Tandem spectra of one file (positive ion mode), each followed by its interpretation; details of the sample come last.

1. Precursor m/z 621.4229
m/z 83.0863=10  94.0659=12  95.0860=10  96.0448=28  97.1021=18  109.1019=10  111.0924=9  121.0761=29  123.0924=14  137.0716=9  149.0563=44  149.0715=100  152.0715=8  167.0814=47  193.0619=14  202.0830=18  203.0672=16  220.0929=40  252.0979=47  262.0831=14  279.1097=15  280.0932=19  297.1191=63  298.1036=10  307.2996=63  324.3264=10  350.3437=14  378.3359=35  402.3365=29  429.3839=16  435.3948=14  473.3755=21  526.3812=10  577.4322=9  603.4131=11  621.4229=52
Ion formula C33H57N4O7+; adduct and structure open. It comes off at 7.0 min.
Annotated peaks: 83.0863 = C6H11+; 94.0659 = C6H8N+; 95.0860 = C7H11+; 96.0448 = C5H6NO+; 97.1021 = C7H13+; 109.1019 = C8H13+; 111.0924 = C6H11N2+; 121.0761 = C7H9N2+; 123.0924 = C7H11N2+; 137.0716 = C7H9N2O+; 149.0563 = C4H9N2O4+; 149.0715 = C8H9N2O+; 152.0715 = C8H10NO2+; 167.0814 = C8H11N2O2+; 202.0830 = C7H12N3O4+; 203.0672 = C7H11N2O5+; 220.0929 = C7H14N3O5+; 252.0979 = C11H14N3O4+; 262.0831 = C12H12N3O4+; 279.1097 = C12H15N4O4+; 280.0932 = C12H14N3O5+; 297.1191 = C12H17N4O5+; 298.1036 = C12H16N3O6+; 307.2996 = C21H39O+; 324.3264 = C21H42NO+; 378.3359 = C24H44NO2+; 402.3365 = C26H44NO2+; 429.3839 = C28H49N2O+; 435.3948 = C27H51N2O2+; 473.3755 = C29H49N2O3+; 577.4322 = C32H57N4O5+; 603.4131 = C33H55N4O6+; 621.4229 = precursor

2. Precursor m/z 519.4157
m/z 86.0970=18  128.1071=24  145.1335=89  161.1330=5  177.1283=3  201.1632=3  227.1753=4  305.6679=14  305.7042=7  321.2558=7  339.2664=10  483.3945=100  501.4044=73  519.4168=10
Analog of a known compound (CC(CCC(=O)N1CCNCC1)C1CCC2C3C(O)CC4CC(O)CCC4(C)C3CCC12C); mass difference +58.0419, +C3H6O. Likely C31H54N2O4, observed as [M+H]+. The link is tentative. It comes off at 6.1 min.
Annotated peaks: 128.1071 = C7H14NO+; 145.1335 = C7H17N2O+; 161.1330 = C12H17+; 177.1283 = C12H17O+; 201.1632 = C15H21+; 227.1753 = C12H23N2O2+; 483.3945 = C31H51N2O2+; 501.4044 = C31H53N2O3+; 519.4168 = precursor

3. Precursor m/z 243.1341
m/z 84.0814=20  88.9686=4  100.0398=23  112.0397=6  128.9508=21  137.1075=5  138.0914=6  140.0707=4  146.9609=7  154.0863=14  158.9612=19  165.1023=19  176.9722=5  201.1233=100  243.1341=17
[M+H]+ of C11H18N2O4. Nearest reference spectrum UNII-73HDP58ZFK, CC(=O)N(O)CCCCCN1C(=O)CCC1=O; the fit is partial, so an isomer is as likely. Ambiguous: CC(=O)N(O)CCCCCn1c(O)ccc1O fits too. It comes off at 4.8 min.
Annotated peaks: 84.0814 = C5H10N+; 100.0398 = C4H6NO2+; 112.0397 = C5H6NO2+; 137.1075 = C8H13N2+; 138.0914 = C8H12NO+; 140.0707 = C7H10NO2+; 154.0863 = C8H12NO2+; 165.1023 = C9H13N2O+; 201.1233 = C9H17N2O3+; 243.1341 = precursor

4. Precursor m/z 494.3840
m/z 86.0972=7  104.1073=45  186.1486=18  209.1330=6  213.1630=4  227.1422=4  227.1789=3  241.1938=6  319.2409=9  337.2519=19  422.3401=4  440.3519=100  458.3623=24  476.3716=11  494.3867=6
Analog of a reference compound (CC(CCC(=O)OC1CCNCC1)C1CCC2C3C(O)CC4CC(O)CCC4(C)C3CC(O)C12C); mass difference +2.0157, +H2. Formula C29H51NO5, [M+H]+. Probably two more hydrogens (a reduced form); the site is not known. Treat the relationship as a lead only. It comes off at 5.7 min.
Annotated peaks: 86.0972 = C5H12N+; 104.1073 = C5H14NO+; 186.1486 = C10H20NO2+; 209.1330 = C16H17+; 213.1630 = C16H21+; 227.1422 = C16H19O+; 227.1789 = C17H23+; 440.3519 = C29H46NO2+; 458.3623 = C29H48NO3+; 494.3867 = precursor

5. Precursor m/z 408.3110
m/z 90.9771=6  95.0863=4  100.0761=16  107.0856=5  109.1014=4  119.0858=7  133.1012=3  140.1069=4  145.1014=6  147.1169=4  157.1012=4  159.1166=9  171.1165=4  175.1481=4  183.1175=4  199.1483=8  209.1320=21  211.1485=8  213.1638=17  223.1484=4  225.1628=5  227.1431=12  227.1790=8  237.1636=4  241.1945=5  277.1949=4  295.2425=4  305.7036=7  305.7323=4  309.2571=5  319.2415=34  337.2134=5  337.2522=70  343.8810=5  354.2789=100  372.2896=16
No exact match. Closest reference: a known compound, CC(CCC(=O)OCCN)C1CCC2C3C(O)CC4CC(O)CCC4(C)C3CC(O)C12C ([M+H]+ 452.3370), shifted by -44.0262 (-C2H4O). That gives C24H41NO4 ([M+H]+). The scaffold is a hypothesis. It comes off at 5.4 min.
Annotated peaks: 95.0863 = C7H11+; 100.0761 = C5H10NO+; 107.0856 = C8H11+; 109.1014 = C8H13+; 119.0858 = C9H11+; 133.1012 = C10H13+; 140.1069 = C8H14NO+; 147.1169 = C11H15+; 157.1012 = C12H13+; 159.1166 = C12H15+; 171.1165 = C13H15+; 175.1481 = C13H19+; 183.1175 = C14H15+; 199.1483 = C15H19+; 209.1320 = C16H17+; 211.1485 = C16H19+; 213.1638 = C16H21+; 223.1484 = C17H19+; 295.2425 = C22H31+; 319.2415 = C24H31+; 337.2522 = C24H33O+; 354.2789 = C24H36NO+; 372.2896 = C24H38NO2+

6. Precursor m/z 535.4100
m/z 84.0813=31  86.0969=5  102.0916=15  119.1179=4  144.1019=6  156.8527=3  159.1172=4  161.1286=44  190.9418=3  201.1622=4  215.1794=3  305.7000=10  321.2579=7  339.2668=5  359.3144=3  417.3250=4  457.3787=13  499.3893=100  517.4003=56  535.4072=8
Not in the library, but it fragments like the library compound (CC(CCC(=O)NCCCCC(N)C(=O)O)C1CCC2C3CCC4CC(O)CCC4(C)C3CC(O)C12C) offset by +14.0157 = +CH2. That gives C31H54N2O5 ([M+H]+). Treat the relationship as a lead only. It comes off at 6.1 min.
Annotated peaks: 84.0813 = C5H10N+; 144.1019 = C7H14NO2+; 159.1172 = C12H15+; 161.1286 = C7H17N2O2+; 499.3893 = C31H51N2O3+; 517.4003 = C31H53N2O4+; 535.4072 = precursor

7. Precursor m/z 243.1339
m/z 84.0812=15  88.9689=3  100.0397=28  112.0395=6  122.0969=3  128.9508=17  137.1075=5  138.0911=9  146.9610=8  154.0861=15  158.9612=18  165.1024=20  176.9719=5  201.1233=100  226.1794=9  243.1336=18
Tentative: UNII-73HDP58ZFK (C11H18N2O4, [M+H]+), CC(=O)N(O)CCCCCN1C(=O)CCC1=O, or a close isomer. The spectrum does not separate it from CC(=O)N(O)CCCCCn1c(O)ccc1O. It comes off at 4.6 min.
Annotated peaks: 84.0812 = C5H10N+; 100.0397 = C4H6NO2+; 112.0395 = C5H6NO2+; 122.0969 = C8H12N+; 137.1075 = C8H13N2+; 138.0911 = C8H12NO+; 154.0861 = C8H12NO2+; 165.1024 = C9H13N2O+; 201.1233 = C9H17N2O3+; 243.1336 = precursor

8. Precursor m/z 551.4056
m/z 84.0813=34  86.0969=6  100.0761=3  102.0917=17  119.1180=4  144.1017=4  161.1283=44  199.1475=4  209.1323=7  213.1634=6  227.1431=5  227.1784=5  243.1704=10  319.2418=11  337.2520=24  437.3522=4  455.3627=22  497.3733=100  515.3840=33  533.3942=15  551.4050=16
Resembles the [M+H]+ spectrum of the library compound (CC(CCC(=O)OCC(C)(C)N)C1CCC2C3C(O)CC4CC(O)CCC4(C)C3CC(O)C12C, m/z 480.3684); the precursor differs by +C3H5NO. Formula C31H54N2O6, [M+H]+. Treat the relationship as a lead only. It comes off at 5.7 min.
Annotated peaks: 100.0761 = C5H10NO+; 161.1283 = C7H17N2O2+; 199.1475 = C15H19+; 209.1323 = C16H17+; 213.1634 = C16H21+; 227.1431 = C16H19O+; 243.1704 = C12H23N2O3+; 497.3733 = C31H49N2O3+; 515.3840 = C31H51N2O4+; 533.3942 = C31H53N2O5+; 551.4050 = precursor

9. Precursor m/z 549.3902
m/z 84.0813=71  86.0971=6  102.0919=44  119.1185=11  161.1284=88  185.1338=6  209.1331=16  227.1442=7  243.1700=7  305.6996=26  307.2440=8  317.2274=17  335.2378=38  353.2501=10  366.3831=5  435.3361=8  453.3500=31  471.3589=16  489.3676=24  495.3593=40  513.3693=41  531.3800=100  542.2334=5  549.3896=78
Ion C31H53N2O6+, likely [M+H]+ of C31H52N2O6; structure open. Likely class: Steroids and steroid derivatives. It comes off at 5.3 min.
Chance of each structure for C31H52N2O6 [M+H]+: CC(=O)N(O)CCCCCNC(=O)CCC(C)C1CCC2C3C(=O)CC4CC(O)CCC4(C)C3CC(O)C12C (in silico) (21%); none of these (79%)
Annotated peaks: 84.0813 = C5H10N+; 86.0971 = C5H12N+; 102.0919 = C5H12NO+; 119.1185 = C5H15N2O+; 161.1284 = C7H17N2O2+; 209.1331 = C16H17+; 243.1700 = C12H23N2O3+; 435.3361 = C29H43N2O+; 471.3589 = C29H47N2O3+; 489.3676 = C29H49N2O4+; 495.3593 = C31H47N2O3+; 513.3693 = C31H49N2O4+; 531.3800 = C31H51N2O5+; 549.3896 = precursor

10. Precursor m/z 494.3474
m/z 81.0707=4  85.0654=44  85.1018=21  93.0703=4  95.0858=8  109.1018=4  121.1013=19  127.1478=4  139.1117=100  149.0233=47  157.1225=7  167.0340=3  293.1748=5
Ion formula C28H48NO6+; adduct and structure open. It comes off at 7.0 min.
Annotated peaks: 85.0654 = C5H9O+; 85.1018 = C6H13+; 93.0703 = C7H9+; 95.0858 = C7H11+; 109.1018 = C8H13+; 121.1013 = C9H13+; 127.1478 = C9H19+; 139.1117 = C9H15O+; 149.0233 = C8H5O3+; 157.1225 = C9H17O2+; 293.1748 = C17H25O4+

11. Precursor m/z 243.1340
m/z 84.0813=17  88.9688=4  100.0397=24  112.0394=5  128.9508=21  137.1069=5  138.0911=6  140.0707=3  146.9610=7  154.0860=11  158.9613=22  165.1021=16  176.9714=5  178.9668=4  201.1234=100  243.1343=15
Formula C11H18N2O4, ion [M+H]+. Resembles UNII-73HDP58ZFK (O=C1CCC(=O)N1CCCCCN(O)C(C)=O) but not peak for peak; possibly an isomer. The spectrum does not separate it from CC(=O)N(O)CCCCCn1c(O)ccc1O. It comes off at 4.9 min.
Annotated peaks: 84.0813 = C5H10N+; 100.0397 = C4H6NO2+; 112.0394 = C5H6NO2+; 137.1069 = C8H13N2+; 138.0911 = C8H12NO+; 140.0707 = C7H10NO2+; 154.0860 = C8H12NO2+; 165.1021 = C9H13N2O+; 201.1234 = C9H17N2O3+; 243.1343 = precursor

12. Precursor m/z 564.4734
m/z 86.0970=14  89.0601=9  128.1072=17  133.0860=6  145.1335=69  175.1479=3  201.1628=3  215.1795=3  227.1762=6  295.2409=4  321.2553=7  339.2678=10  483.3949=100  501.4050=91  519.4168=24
Ion C33H62N3O4+, likely [M+NH4]+ of C33H58N2O4; structure open. It comes off at 6.1 min.
Chance of each structure for C33H58N2O4 [M+NH4]+: CCCC(=O)NCCCCCNC(=O)CCC(C)C1CCC2C3CCC4CC(O)CCC4(C)C3CC(O)C12C (in silico) (15%); none of these (85%)
Annotated peaks: 86.0970 = C5H12N+; 128.1072 = C7H14NO+; 145.1335 = C7H17N2O+; 227.1762 = C12H23N2O2+; 483.3949 = C31H51N2O2+; 501.4050 = C31H53N2O3+; 519.4168 = C31H55N2O4+

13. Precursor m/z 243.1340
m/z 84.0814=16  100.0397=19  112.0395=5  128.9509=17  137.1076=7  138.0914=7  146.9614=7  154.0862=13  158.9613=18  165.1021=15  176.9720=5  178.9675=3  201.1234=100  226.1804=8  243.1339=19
Formula C11H18N2O4, ion [M+H]+. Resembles UNII-73HDP58ZFK (CC(=O)N(O)CCCCCN1C(=O)CCC1=O) but not peak for peak; possibly an isomer. Ambiguous: CC(=O)N(O)CCCCCn1c(O)ccc1O fits too. It comes off at 4.7 min.
Annotated peaks: 84.0814 = C5H10N+; 100.0397 = C4H6NO2+; 112.0395 = C5H6NO2+; 137.1076 = C8H13N2+; 138.0914 = C8H12NO+; 154.0862 = C8H12NO2+; 165.1021 = C9H13N2O+; 201.1234 = C9H17N2O3+; 243.1339 = precursor

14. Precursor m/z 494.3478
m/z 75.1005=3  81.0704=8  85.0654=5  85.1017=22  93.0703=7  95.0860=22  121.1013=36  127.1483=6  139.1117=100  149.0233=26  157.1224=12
Ion formula C28H48NO6+; adduct and structure open. It comes off at 6.9 min.
Annotated peaks: 81.0704 = C6H9+; 85.0654 = C5H9O+; 85.1017 = C6H13+; 93.0703 = C7H9+; 95.0860 = C7H11+; 121.1013 = C9H13+; 127.1483 = C9H19+; 139.1117 = C9H15O+; 149.0233 = C8H5O3+; 157.1224 = C9H17O2+

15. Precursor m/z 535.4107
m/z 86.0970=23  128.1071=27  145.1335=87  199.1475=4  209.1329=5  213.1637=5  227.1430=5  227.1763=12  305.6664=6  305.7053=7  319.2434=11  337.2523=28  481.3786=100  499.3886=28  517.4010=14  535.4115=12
Ion formula C31H55N2O5+; adduct and structure open. Likely class: Steroids and steroid derivatives. It comes off at 5.5 min.
Annotated peaks: 86.0970 = C5H12N+; 128.1071 = C7H14NO+; 145.1335 = C7H17N2O+; 209.1329 = C16H17+; 213.1637 = C16H21+; 227.1430 = C16H19O+; 227.1763 = C12H23N2O2+; 481.3786 = C31H49N2O2+; 499.3886 = C31H51N2O3+; 517.4010 = C31H53N2O4+; 535.4115 = precursor

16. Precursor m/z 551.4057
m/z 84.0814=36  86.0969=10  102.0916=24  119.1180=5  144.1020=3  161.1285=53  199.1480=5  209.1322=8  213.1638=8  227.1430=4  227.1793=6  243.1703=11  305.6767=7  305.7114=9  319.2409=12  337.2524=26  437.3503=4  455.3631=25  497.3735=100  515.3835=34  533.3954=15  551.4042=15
Ion formula C31H55N2O6+; adduct and structure open. Likely class: Steroids and steroid derivatives. It comes off at 5.6 min.
Annotated peaks: 84.0814 = C5H10N+; 86.0969 = C5H12N+; 102.0916 = C5H12NO+; 119.1180 = C5H15N2O+; 161.1285 = C7H17N2O2+; 199.1480 = C15H19+; 209.1322 = C16H17+; 213.1638 = C16H21+; 227.1430 = C16H19O+; 227.1793 = C17H23+; 243.1703 = C12H23N2O3+; 455.3631 = C29H47N2O2+; 497.3735 = C31H49N2O3+; 515.3835 = C31H51N2O4+; 533.3954 = C31H53N2O5+; 551.4042 = precursor

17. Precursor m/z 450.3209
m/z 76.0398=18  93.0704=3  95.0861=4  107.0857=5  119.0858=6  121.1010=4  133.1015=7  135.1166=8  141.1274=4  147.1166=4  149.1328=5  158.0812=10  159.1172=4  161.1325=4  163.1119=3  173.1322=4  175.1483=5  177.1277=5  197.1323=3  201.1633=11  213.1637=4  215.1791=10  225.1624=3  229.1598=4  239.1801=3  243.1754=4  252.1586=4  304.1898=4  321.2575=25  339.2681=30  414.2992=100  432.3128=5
[M+H]+ of Glycoursodeoxycholic acid (C26H43NO5); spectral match. CC(CCC(=O)NCC(=O)O)C1CCC2C3C(O)CC4CC(O)CCC4(C)C3CCC12C Could also be glycodeoxycholic acid (CC(CCC(=O)NCC(=O)O)C1CCC2C3CCC4CC(O)CCC4(C)C3CC(O)C12C). Compound class: Lipids and lipid-like molecules > Steroids and steroid derivatives. It comes off at 6.1 min.
Annotated peaks: 76.0398 = C2H6NO2+; 93.0704 = C7H9+; 95.0861 = C7H11+; 107.0857 = C8H11+; 119.0858 = C9H11+; 121.1010 = C9H13+; 133.1015 = C10H13+; 135.1166 = C10H15+; 147.1166 = C11H15+; 149.1328 = C11H17+; 158.0812 = C7H12NO3+; 159.1172 = C12H15+; 161.1325 = C12H17+; 163.1119 = C11H15O+; 175.1483 = C13H19+; 177.1277 = C12H17O+; 197.1323 = C15H17+; 201.1633 = C15H21+; 213.1637 = C16H21+; 215.1791 = C16H23+; 229.1598 = C16H21O+; 239.1801 = C18H23+; 304.1898 = C18H26NO3+; 321.2575 = C24H33+; 339.2681 = C24H35O+; 414.2992 = C26H40NO3+; 432.3128 = C26H42NO4+

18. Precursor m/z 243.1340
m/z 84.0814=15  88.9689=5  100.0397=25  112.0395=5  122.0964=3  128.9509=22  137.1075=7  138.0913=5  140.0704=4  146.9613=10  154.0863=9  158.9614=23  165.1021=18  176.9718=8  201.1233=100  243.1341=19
Formula C11H18N2O4, ion [M+H]+. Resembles UNII-73HDP58ZFK (CC(=O)N(O)CCCCCN1C(=O)CCC1=O) but not peak for peak; possibly an isomer. The isomer CC(=O)N(O)CCCCCn1c(O)ccc1O fits about as well. Class: Organic acids and derivatives > Carboxylic acids and derivatives. It comes off at 5.0 min.
Annotated peaks: 84.0814 = C5H10N+; 100.0397 = C4H6NO2+; 112.0395 = C5H6NO2+; 122.0964 = C8H12N+; 137.1075 = C8H13N2+; 138.0913 = C8H12NO+; 140.0704 = C7H10NO2+; 154.0863 = C8H12NO2+; 165.1021 = C9H13N2O+; 201.1233 = C9H17N2O3+; 243.1341 = precursor

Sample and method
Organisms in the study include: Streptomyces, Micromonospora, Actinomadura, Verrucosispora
Acquired on: Q Exactive
Study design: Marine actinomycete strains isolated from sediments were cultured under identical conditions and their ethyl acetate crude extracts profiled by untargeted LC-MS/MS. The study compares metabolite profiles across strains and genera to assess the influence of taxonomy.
Run details: extract: ethyl acetate; method: Q Exactive, C18, positive mode; medium: medium A1; material: bacterial culture crude extract; strain: PTE-076; time: 7 days
Data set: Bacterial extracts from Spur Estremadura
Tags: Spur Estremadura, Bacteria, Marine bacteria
